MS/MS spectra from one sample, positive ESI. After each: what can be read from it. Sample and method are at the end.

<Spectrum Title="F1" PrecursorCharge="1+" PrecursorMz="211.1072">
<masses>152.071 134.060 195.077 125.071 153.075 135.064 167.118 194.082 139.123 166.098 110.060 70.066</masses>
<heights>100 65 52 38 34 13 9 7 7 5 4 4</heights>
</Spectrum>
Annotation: Ion formula C10H15N2O3+; adduct and structure open. Observed at 148 s.
Assigned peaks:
70.066 C4H8N+
110.060 C6H8NO+
125.071 C6H9N2O+
134.060 C8H8NO+
139.123 C8H15N2+
152.071 C8H10NO2+
167.118 C9H15N2O+
194.082 C10H12NO3+
195.077 C9H11N2O3+

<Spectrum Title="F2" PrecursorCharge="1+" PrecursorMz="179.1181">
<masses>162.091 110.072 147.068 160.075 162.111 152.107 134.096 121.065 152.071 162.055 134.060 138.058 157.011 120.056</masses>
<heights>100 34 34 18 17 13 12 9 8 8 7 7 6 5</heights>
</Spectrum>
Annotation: Ion formula C10H15N2O+; adduct and structure open. Observed at 150 s.
Assigned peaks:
121.065 C8H9O+
134.060 C8H8NO+
134.096 C9H12N+
147.068 C9H9NO+•
152.107 C9H14NO+
162.091 C10H12NO+

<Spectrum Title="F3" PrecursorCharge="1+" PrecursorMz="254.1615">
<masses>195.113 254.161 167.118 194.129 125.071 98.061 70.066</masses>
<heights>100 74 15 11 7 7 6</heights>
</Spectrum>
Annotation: Ion C11H20N5O2+, likely [M+H]+ of C11H19N5O2; structure open. Likely class: Carboxylic acids and derivatives. Observed at 151 s.
Structure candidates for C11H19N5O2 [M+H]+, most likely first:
Verpacamide A, NC(N)=NCCCC1NC(=O)C2CCCN2C1=O (0.58)
something else (0.42)
Assigned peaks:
70.066 C4H8N+
98.061 C5H8NO+
125.071 C6H9N2O+
167.118 C9H15N2O+
194.129 C10H16N3O+
195.113 C10H15N2O2+
254.161 C11H20N5O2+ (precursor)

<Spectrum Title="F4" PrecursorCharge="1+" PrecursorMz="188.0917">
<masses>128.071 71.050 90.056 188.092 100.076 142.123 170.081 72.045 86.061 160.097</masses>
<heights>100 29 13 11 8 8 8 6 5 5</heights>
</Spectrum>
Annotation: Ion C8H14NO4+, likely [M+H]+ of C8H13NO4; structure open. Observed at 153 s.
Assigned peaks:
71.050 C4H7O+
72.045 C3H6NO+
86.061 C4H8NO+
90.056 C3H8NO2+
100.076 C5H10NO+
128.071 C6H10NO2+
160.097 C7H14NO3+
170.081 C8H12NO3+
188.092 C8H14NO4+ (precursor)

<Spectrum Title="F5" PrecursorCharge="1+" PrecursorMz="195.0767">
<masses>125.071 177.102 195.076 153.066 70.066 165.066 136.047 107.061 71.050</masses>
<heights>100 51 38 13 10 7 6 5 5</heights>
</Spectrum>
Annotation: Ion formula C9H11N2O3+; adduct and structure open. Observed at 155 s.
Structure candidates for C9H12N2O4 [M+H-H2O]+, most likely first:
O=C(O)CC1NC(=O)C2CCCN2C1=O (0.45)
something else (0.55)
Assigned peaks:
70.066 C4H8N+
71.050 C4H7O+
107.061 C6H7N2+
125.071 C6H9N2O+
153.066 C7H9N2O2+
165.066 C8H9N2O2+
195.076 C9H11N2O3+ (precursor)

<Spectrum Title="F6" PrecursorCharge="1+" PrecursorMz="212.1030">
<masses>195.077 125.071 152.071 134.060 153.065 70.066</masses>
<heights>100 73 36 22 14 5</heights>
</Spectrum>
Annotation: Ion C9H14N3O3+, likely [M+H]+ of C9H13N3O3; structure open. Observed at 157 s.
Structure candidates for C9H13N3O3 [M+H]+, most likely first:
NC(=O)CC1NC(=O)C2CCCN2C1=O (in silico) (0.12)
something else (0.88)
Assigned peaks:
70.066 C4H8N+
125.071 C6H9N2O+
134.060 C8H8NO+
152.071 C8H10NO2+
153.065 C7H9N2O2+
195.077 C9H11N2O3+

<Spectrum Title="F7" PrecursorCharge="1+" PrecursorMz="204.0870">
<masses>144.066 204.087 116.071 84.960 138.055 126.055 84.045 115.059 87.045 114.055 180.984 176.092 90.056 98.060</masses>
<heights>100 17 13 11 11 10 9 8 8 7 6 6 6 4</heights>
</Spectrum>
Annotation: Ion formula C8H14NO5+; adduct and structure open. Observed at 158 s.
Assigned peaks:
84.045 C4H6NO+
87.045 C4H7O2+
90.056 C3H8NO2+
98.060 C5H8NO+
114.055 C5H8NO2+
116.071 C5H10NO2+
126.055 C6H8NO2+
138.055 C7H8NO2+
144.066 C6H10NO3+
176.092 C7H14NO4+
204.087 C8H14NO5+ (precursor)

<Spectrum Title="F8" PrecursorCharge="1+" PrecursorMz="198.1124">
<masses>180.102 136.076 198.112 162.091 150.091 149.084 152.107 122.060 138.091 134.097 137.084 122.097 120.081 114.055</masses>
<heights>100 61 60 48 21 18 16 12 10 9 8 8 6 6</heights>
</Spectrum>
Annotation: Ion C10H16NO3+, likely [M+H]+ of C10H15NO3; structure open. Observed at 158 s.
Assigned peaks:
114.055 C5H8NO2+
120.081 C8H10N+
122.060 C7H8NO+
122.097 C8H12N+
134.097 C9H12N+
136.076 C8H10NO+
138.091 C8H12NO+
149.084 C9H11NO+•
150.091 C9H12NO+
152.107 C9H14NO+
162.091 C10H12NO+
180.102 C10H14NO2+
198.112 C10H16NO3+ (precursor)

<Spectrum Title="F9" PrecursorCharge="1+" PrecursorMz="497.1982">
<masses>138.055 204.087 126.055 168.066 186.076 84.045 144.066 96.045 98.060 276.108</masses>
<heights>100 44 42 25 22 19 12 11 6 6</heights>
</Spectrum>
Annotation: Level 2: (NAG)(NAM)-None | C19H32N2O13 | [M+H]+ | CC(=O)NC1C(OC2C(CO)OC(O)C(NC(C)=O)C2OC(C)C(=O)O)OC(CO)C(O)C1O Isomers are not excluded. Observed at 159 s.
Assigned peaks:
84.045 C4H6NO+
98.060 C5H8NO+
126.055 C6H8NO2+
138.055 C7H8NO2+
144.066 C6H10NO3+
168.066 C8H10NO3+
186.076 C8H12NO4+
204.087 C8H14NO5+ HexNAc oxonium
276.108 C11H18NO7+

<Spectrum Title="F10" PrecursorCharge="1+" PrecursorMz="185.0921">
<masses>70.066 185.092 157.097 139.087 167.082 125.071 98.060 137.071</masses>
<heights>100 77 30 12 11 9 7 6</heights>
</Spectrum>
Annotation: Ion C8H13N2O3+, likely [M+H]+ of C8H12N2O3; structure open. Observed at 159 s.
Structure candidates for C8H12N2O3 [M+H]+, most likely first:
O=C1NC(CO)C(=O)N2CCCC12 (0.17)
something else (0.83)
Assigned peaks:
70.066 C4H8N+
98.060 C5H8NO+
125.071 C6H9N2O+
137.071 C7H9N2O+
139.087 C7H11N2O+
157.097 C7H13N2O2+
167.082 C8H11N2O2+
185.092 C8H13N2O3+ (precursor)

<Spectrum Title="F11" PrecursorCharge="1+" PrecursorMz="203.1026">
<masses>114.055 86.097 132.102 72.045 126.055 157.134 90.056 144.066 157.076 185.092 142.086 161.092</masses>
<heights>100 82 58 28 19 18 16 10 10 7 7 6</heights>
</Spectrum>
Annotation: Ion C8H15N2O4+, likely [M+H]+ of C8H14N2O4; structure open. Likely class: Carboxylic acids and derivatives. Observed at 162 s.
Structure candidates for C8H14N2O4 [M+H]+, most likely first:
3-(3-acetamidopropanoylamino)propanoic acid, CC(=O)NCCC(=O)NCCC(=O)O (0.08)
2-[[(2S)-2-acetamidopropanoyl]amino]propanoic acid, CC(=O)NC(C)C(=O)NC(C)C(=O)O (0.05)
2-(3-acetamidopropanoylamino)propanoic acid, CC(=O)NCCC(=O)NC(C)C(=O)O (in silico) (0.04)
something else (0.83)
Assigned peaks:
72.045 C3H6NO+
86.097 C5H12N+
90.056 C3H8NO2+
114.055 C5H8NO2+
126.055 C6H8NO2+
132.102 C6H14NO2+
142.086 C7H12NO2+
144.066 C6H10NO3+
161.092 C6H13N2O3+
185.092 C8H13N2O3+

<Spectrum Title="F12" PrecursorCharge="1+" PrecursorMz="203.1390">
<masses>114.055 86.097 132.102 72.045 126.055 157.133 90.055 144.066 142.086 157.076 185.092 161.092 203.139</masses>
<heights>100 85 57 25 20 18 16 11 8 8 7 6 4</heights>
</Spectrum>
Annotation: Ion C9H19N2O3+, likely [M+H]+ of C9H18N2O3; structure open. Observed at 163 s.
Assigned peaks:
72.045 C3H6NO+
86.097 C5H12N+
90.055 C3H8NO2+
114.055 C5H8NO2+
126.055 C6H8NO2+
132.102 C6H14NO2+
142.086 C7H12NO2+
144.066 C6H10NO3+
157.133 C8H17N2O+
161.092 C6H13N2O3+
203.139 C9H19N2O3+ (precursor)

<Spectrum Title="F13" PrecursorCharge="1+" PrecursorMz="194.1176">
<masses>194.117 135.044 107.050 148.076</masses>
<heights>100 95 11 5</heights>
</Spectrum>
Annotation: Ion formula C11H16NO2+; adduct and structure open. Observed at 164 s.
Assigned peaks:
107.050 C7H7O+
135.044 C8H7O2+
148.076 C9H10NO+
194.117 C11H16NO2+ (precursor)

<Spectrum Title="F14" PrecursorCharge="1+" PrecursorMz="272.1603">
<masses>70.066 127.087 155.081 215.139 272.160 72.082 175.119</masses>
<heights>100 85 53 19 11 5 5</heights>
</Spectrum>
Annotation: Ion C12H22N3O4+, likely [M+H]+ of C12H21N3O4; structure open. Likely class: Polypeptides. Observed at 165 s.
Structure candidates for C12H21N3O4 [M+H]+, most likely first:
Gly-Pro-Val, CC(C)C(NC(=O)C1CCCN1C(=O)CN)C(=O)O (0.53)
something else (0.47)
Assigned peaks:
70.066 C4H8N+
72.082 C4H10N+
127.087 C6H11N2O+
155.081 C7H11N2O2+
215.139 C10H19N2O3+
272.160 C12H22N3O4+ (precursor)

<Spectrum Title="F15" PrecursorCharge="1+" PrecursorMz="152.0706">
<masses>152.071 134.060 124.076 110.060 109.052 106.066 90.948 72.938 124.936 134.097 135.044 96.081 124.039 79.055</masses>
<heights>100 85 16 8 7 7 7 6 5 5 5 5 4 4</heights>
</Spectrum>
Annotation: Ion formula C8H10NO2+; adduct and structure open. Observed at 165 s.
Assigned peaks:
79.055 C6H7+
96.081 C6H10N+
106.066 C7H8N+
110.060 C6H8NO+
124.039 C6H6NO2+
124.076 C7H10NO+
134.060 C8H8NO+
135.044 C8H7O2+
152.071 C8H10NO2+ (precursor)

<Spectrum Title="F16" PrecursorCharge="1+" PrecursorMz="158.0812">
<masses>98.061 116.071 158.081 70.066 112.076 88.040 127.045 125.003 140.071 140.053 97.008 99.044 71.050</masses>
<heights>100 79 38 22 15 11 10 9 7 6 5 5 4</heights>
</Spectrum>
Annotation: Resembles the [M+H]+ spectrum of N-acetyl-dl-glutamic acid (CC(=O)NC(CCC(=O)O)C(=O)O, m/z 190.0710); the precursor differs by -O2. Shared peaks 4, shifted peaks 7. That gives C7H11NO3 ([M+H]+). The link is tentative. Observed at 168 s.
Assigned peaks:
70.066 C4H8N+
88.040 C3H6NO2+
98.061 C5H8NO+
112.076 C6H10NO+
116.071 C5H10NO2+
140.071 C7H10NO2+
158.081 C7H12NO3+ (precursor)

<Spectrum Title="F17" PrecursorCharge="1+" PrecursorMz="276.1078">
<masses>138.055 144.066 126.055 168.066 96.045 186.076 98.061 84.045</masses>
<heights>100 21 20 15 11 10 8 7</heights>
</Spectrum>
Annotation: Ion formula C11H18NO7+; adduct and structure open. Likely class: Organooxygen compounds. Observed at 171 s.
Assigned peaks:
84.045 C4H6NO+
96.045 C5H6NO+
98.061 C5H8NO+
126.055 C6H8NO2+
138.055 C7H8NO2+
144.066 C6H10NO3+
168.066 C8H10NO3+
186.076 C8H12NO4+

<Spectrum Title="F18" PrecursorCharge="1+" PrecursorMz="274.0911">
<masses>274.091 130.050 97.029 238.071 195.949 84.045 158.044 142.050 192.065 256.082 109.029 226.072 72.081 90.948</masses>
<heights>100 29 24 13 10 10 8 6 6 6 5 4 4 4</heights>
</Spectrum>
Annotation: Ion formula C11H16NO7+; adduct and structure open. Likely class: Carboxylic acids and derivatives. Observed at 171 s.
Structure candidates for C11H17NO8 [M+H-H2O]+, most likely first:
N-Fructosyl pyroglutamate, O=C(O)C1CCC(=O)N1CC1(O)OC(CO)C(O)C1O (0.12)
O=C(O)C1CCC(=O)N1CC1(O)OCC(O)C(O)C1O (0.07)
O=C(CN1C(=O)CCC1C(=O)O)C(O)C(O)C(O)CO (0.04)
something else (0.77)
Assigned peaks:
72.081 C4H10N+
84.045 C4H6NO+
97.029 C5H5O2+
109.029 C6H5O2+
130.050 C5H8NO3+
142.050 C6H8NO3+
158.044 C6H8NO4+
192.065 C10H10NO3+
226.072 C10H12NO5+
238.071 C11H12NO5+
256.082 C11H14NO6+
274.091 C11H16NO7+ (precursor)

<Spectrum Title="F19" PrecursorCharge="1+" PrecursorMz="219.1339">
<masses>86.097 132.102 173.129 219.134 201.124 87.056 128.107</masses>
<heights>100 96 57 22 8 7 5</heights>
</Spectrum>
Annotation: Ion C9H19N2O4+, likely [M+H]+ of C9H18N2O4; structure open. Likely class: Carboxylic acids and derivatives. Observed at 173 s.
Structure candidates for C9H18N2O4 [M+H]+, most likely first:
Serylleucine, CC(C)CC(NC(=O)C(N)CO)C(=O)O (0.30)
Ser-Ile, CCC(C)C(NC(=O)C(N)CO)C(=O)O (0.06)
something else (0.64)
Assigned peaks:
86.097 C5H12N+
87.056 C3H7N2O+
128.107 C7H14NO+
132.102 C6H14NO2+
173.129 C8H17N2O2+
201.124 C9H17N2O3+
219.134 C9H19N2O4+ (precursor)

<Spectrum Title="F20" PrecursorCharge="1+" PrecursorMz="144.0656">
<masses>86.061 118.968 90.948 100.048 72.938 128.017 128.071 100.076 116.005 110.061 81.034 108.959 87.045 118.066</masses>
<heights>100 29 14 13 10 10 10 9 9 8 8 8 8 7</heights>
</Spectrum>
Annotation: Ion formula C6H10NO3+; adduct and structure open. Possibly formed in the source. Observed at 175 s.
Assigned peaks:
81.034 C5H5O+
86.061 C4H8NO+
87.045 C4H7O2+
100.076 C5H10NO+

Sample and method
Mass spectrometer: Q Exactive
Preparation in this study: Agar plate cultures extracted with ethyl acetate, dried, redissolved in methanol; Vanquish UHPLC, C18 column, water/acetonitrile with formic acid gradient, Q Exactive Orbitrap, mixed polarity mode.
Run type: medium control
Medium: modified maltose-yeast extract-malt extract agar
Data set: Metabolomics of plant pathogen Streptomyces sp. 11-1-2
Tags: Streptomyces, Phytotoxin, Plant pathogen, metabolomics
